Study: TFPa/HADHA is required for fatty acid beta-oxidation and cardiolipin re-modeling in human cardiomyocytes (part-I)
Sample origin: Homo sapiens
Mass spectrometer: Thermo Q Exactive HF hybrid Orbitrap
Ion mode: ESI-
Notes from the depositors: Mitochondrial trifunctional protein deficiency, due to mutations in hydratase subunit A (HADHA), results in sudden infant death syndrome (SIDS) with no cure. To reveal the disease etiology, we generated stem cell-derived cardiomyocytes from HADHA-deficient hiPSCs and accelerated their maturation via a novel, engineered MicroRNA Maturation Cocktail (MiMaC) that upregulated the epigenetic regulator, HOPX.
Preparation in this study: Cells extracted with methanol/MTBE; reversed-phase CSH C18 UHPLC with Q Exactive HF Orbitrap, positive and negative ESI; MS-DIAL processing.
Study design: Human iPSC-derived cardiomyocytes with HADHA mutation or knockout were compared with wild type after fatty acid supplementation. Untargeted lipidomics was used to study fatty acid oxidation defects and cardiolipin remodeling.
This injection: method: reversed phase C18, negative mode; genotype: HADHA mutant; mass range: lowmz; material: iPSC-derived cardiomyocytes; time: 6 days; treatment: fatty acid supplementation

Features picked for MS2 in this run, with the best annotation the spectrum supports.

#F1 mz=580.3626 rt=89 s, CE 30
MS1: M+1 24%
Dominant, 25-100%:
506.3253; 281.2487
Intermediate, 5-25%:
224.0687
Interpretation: Composition C28H55NO9P-; not identified further. Class: Glycerophospholipids. Estimated probability 0.97.
Peak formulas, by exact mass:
- m/z 224.0687 C7H15NO5P-
- m/z 281.2487 C18H33O2-
- m/z 506.3253 C25H49NO7P- (loss of C3H6O2)

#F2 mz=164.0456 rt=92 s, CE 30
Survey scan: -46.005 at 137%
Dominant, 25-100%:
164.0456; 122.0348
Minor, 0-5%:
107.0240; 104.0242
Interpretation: Unassigned.

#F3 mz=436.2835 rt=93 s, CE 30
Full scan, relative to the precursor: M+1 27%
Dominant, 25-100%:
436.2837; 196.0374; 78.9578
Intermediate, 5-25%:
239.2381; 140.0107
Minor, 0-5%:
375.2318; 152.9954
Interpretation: Composition C21H43NO6P-; not identified further. Class: Glycerophospholipids. Estimated probability 1.00.
Peak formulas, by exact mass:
- m/z 152.9954 C3H6O5P-
- m/z 196.0374 C5H11NO5P-
- m/z 239.2381 C16H31O-
- m/z 436.2837 precursor

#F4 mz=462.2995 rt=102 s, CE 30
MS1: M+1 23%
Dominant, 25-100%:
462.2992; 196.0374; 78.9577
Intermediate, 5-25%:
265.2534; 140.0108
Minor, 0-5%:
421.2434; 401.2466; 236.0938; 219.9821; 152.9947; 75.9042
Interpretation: Composition C23H45NO6P-; not identified further. Class: Glycerophospholipids. Estimated probability 1.00.
Peak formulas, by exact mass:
- m/z 196.0374 C5H11NO5P-
- m/z 265.2534 C18H33O-
- m/z 401.2466 C21H38O5P- (loss of C2H7NO)
- m/z 462.2992 precursor

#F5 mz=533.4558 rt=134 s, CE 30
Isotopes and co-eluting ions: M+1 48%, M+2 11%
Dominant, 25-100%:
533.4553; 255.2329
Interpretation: Composition C32H62NaO4-; not identified further. This ion alone may not settle the call. Estimated probability 0.92.
Peak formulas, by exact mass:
- m/z 255.2329 C16H31O2-
- m/z 533.4553 precursor
